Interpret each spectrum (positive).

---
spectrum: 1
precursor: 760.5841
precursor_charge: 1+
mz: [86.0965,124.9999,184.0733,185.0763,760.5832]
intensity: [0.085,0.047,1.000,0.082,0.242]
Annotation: Fragments are those of a phosphatidylcholine. Mass fits PC 34:1, C42H82NO8P, as [M+H]+. Eluted at 761 s. Energy setting: 15.
Annotated peaks: 86.0965 C5H12N+; 124.9999 C2H6O4P+; 760.5832 precursor

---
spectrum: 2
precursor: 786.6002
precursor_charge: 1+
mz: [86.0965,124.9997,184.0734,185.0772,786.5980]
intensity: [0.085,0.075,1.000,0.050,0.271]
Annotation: phosphatidylcholine; PC 36:2; C44H84NO8P; [M+H]+. Eluted at 766 s. Energy setting: 15.
Annotated peaks: 86.0965 C5H12N+; 124.9997 C2H6O4P+; 786.5980 precursor

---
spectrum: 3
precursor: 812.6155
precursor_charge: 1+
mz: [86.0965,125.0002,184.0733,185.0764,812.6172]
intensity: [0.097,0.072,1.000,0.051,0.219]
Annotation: [M+H]+ of PC 38:3, C46H86NO8P (rule-based lipid annotation). Eluted at 767 s. Energy setting: 15.
Annotated peaks: 86.0965 C5H12N+; 125.0002 C2H6O4P+; 812.6172 precursor

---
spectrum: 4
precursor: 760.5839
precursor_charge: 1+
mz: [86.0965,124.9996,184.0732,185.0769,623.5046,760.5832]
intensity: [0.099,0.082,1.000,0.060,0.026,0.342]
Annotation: phosphatidylcholine; PC 34:1; C42H82NO8P; [M+H]+. Only the total of carbons and double bonds is known. Eluted at 769 s. Energy setting: 15.
Annotated peaks: 86.0965 C5H12N+; 124.9996 C2H6O4P+; 760.5832 precursor

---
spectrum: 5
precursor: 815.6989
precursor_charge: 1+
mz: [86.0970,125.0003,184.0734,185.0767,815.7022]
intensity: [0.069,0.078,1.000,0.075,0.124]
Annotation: [M+H]+ of SM 42:1;O2, C47H95N2O6P (rule-based lipid annotation). Eluted at 769 s. Energy setting: 15.
Annotated peaks: 86.0970 C5H12N+; 125.0003 C2H6O4P+; 815.7022 precursor

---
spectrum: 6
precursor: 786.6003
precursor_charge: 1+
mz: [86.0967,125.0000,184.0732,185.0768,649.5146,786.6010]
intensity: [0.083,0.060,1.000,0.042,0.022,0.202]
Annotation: Lipid: PC 36:2 (C44H84NO8P, [M+H]+). Eluted at 775 s. Energy setting: 15.
Annotated peaks: 86.0967 C5H12N+; 125.0000 C2H6O4P+; 786.6010 precursor

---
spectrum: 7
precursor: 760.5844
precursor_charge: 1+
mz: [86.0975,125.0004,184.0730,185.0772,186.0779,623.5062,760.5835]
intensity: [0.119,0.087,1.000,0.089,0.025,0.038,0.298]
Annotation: Level 3: PC 34:1 | C42H82NO8P | [M+H]+. Eluted at 775 s. Energy setting: 15.
Annotated peaks: 125.0004 C2H6O4P+; 760.5835 precursor

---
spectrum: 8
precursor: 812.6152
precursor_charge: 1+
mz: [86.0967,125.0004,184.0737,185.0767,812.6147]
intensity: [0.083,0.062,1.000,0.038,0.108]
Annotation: [M+H]+ of PC 38:3, C46H86NO8P. Eluted at 776 s. Energy setting: 15.
Annotated peaks: 86.0967 C5H12N+; 125.0004 C2H6O4P+; 812.6147 precursor

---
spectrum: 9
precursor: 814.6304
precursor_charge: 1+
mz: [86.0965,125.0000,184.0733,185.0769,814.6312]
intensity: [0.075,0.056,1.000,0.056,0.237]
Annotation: Level 3: PC 38:2 | C46H88NO8P | [M+H]+. Eluted at 780 s. Energy setting: 15.
Annotated peaks: 86.0965 C5H12N+; 125.0000 C2H6O4P+; 814.6312 precursor

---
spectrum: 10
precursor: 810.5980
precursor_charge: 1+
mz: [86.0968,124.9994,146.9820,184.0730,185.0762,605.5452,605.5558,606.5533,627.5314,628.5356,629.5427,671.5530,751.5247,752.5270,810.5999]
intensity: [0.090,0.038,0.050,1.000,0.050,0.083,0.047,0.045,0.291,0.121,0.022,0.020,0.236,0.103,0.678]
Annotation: The ion is C44H86NNaO8P+. Class: Glycerophospholipids. Eluted at 780 s. Energy setting: 15.
Annotated peaks: 86.0968 C5H12N+; 146.9820 C2H5NaO4P+; 627.5314 C39H72NaO4+; 751.5247 C41H77NaO8P+ (C3H9N lost); 810.5999 precursor

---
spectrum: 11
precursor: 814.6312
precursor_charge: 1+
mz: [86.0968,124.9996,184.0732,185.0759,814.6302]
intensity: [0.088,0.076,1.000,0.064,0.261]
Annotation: Lipid: PC 38:2 (C46H88NO8P, [M+H]+). Eluted at 788 s. Energy setting: 15.
Annotated peaks: 86.0968 C5H12N+; 124.9996 C2H6O4P+; 814.6302 precursor

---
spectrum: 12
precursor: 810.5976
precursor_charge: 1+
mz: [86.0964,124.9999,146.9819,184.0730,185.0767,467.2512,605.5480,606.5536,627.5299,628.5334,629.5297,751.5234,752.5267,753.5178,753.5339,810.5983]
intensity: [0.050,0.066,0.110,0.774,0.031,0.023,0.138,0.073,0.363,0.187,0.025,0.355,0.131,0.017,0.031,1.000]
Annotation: The ion is C44H86NNaO8P+. Class: Glycerophospholipids. Eluted at 789 s. Energy setting: 15.
Annotated peaks: 86.0964 C5H12N+; 146.9819 C2H5NaO4P+; 605.5480 C37H74NaO4+; 751.5234 C41H77NaO8P+ (C3H9N lost); 810.5983 precursor

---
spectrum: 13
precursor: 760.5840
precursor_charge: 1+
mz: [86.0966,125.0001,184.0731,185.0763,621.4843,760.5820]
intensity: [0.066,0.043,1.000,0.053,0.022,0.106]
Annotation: Fragments are those of a phosphatidylcholine. Mass fits PC 34:1, C42H82NO8P, as [M+H]+. Eluted at 792 s. Energy setting: 15.
Annotated peaks: 86.0966 C5H12N+; 125.0001 C2H6O4P+; 760.5820 precursor

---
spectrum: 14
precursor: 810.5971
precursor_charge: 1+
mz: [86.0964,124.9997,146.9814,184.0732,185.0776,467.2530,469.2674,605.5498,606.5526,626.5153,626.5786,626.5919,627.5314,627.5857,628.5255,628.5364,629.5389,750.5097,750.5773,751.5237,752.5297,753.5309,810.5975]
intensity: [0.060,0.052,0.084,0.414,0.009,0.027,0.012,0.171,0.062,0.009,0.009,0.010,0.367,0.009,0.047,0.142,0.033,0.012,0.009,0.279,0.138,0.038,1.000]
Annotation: The ion is C44H86NNaO8P+. Class: Glycerophospholipids. Eluted at 795 s. Energy setting: 15.
Annotated peaks: 86.0964 C5H12N+; 146.9814 C2H5NaO4P+; 467.2530 C23H41NaO6P+; 627.5314 C39H72NaO4+; 751.5237 C41H77NaO8P+ (C3H9N lost); 810.5975 precursor

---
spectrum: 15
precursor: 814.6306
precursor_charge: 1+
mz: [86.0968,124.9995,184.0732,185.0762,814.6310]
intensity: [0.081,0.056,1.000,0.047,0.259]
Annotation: [M+H]+ of PC 38:2, C46H88NO8P (rule-based lipid annotation). Eluted at 795 s. Energy setting: 15.
Annotated peaks: 86.0968 C5H12N+; 124.9995 C2H6O4P+; 814.6310 precursor

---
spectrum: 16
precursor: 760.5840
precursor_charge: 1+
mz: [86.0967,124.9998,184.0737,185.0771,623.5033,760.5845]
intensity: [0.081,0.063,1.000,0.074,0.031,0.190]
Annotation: Level 3: PC 34:1 | C42H82NO8P | [M+H]+. Eluted at 809 s. Energy setting: 15.
Annotated peaks: 86.0967 C5H12N+; 124.9998 C2H6O4P+; 760.5845 precursor

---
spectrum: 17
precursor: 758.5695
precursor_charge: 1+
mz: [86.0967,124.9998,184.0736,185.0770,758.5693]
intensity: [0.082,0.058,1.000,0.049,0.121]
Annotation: [M+H]+ of PC 34:2, C42H80NO8P. Eluted at 810 s. Energy setting: 15.
Annotated peaks: 86.0967 C5H12N+; 124.9998 C2H6O4P+; 758.5693 precursor

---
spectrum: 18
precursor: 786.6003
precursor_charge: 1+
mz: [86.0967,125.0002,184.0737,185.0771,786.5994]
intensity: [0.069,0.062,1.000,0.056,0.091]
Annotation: [M+H]+ of PC 36:2, C44H84NO8P (rule-based lipid annotation). Eluted at 813 s. Energy setting: 15.
Annotated peaks: 86.0967 C5H12N+; 125.0002 C2H6O4P+; 786.5994 precursor

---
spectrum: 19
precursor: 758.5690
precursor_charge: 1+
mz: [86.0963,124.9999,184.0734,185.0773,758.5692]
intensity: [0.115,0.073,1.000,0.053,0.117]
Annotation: Level 3: PC 34:2 | C42H80NO8P | [M+H]+. Only the total of carbons and double bonds is known. Eluted at 817 s. Energy setting: 15.
Annotated peaks: 86.0963 C5H12N+; 124.9999 C2H6O4P+; 758.5692 precursor

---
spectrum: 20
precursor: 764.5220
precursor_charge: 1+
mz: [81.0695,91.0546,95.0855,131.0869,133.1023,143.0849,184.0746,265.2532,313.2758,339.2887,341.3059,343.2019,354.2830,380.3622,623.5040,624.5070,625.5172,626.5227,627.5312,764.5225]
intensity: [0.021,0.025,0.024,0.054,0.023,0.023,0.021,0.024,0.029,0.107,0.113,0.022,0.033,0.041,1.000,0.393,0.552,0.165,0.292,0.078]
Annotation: PE 38:6, C43H74NO8P, [M+H]+; phosphatidylethanolamine by its class-specific fragments. Only the total of carbons and double bonds is known. Eluted at 818 s. Energy setting: 15.
Annotated peaks: 339.2887 C21H39O3+; 341.3059 C21H41O3+; 623.5040 C41H67O4+; 764.5225 precursor

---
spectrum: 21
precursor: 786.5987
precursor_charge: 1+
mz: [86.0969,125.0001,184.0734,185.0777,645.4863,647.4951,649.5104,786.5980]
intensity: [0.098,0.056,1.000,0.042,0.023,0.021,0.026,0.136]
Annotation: PC 36:2, C44H84NO8P, [M+H]+; phosphatidylcholine by its class-specific fragments. Sum composition; the individual chains are not resolved. Eluted at 821 s. Energy setting: 15.
Annotated peaks: 86.0969 C5H12N+; 125.0001 C2H6O4P+; 786.5980 precursor

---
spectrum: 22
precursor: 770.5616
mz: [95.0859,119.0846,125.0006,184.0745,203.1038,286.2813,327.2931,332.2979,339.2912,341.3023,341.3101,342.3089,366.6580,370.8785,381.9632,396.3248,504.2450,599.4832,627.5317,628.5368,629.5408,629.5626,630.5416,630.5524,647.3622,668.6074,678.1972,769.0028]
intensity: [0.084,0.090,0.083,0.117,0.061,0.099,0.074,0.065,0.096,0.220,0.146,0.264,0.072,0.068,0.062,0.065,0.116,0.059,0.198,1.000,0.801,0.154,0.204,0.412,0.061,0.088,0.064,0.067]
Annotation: Not annotated. Eluted at 822 s. Energy setting: 15.

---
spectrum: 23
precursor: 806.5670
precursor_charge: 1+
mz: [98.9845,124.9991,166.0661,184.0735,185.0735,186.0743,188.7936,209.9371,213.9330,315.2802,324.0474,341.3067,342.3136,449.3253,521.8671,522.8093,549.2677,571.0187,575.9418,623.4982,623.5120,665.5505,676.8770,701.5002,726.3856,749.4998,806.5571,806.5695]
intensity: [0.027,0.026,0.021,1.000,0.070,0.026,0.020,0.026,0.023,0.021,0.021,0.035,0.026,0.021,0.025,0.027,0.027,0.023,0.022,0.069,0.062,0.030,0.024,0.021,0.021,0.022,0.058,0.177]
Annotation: Lipid: PC 38:6 (C46H80NO8P, [M+H]+). Only the total of carbons and double bonds is known. Eluted at 823 s. Energy setting: 15.

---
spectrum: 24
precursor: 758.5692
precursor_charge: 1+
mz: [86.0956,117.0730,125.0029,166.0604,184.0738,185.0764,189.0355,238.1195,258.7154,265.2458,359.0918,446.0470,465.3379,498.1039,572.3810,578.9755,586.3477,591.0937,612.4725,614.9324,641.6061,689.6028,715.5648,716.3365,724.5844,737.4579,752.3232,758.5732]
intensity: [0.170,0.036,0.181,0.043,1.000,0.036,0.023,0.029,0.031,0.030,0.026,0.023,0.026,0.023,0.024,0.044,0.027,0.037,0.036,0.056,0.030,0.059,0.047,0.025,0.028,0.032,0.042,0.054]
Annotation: Level 3: PC 34:2 | C42H80NO8P | [M+H]+. Eluted at 827 s. Energy setting: 15.
Annotated peaks: 86.0956 C5H12N+; 715.5648 C41H80O7P+ (HNCO lost); 758.5732 precursor

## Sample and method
Acquired on: Waters SYNAPT G2-S
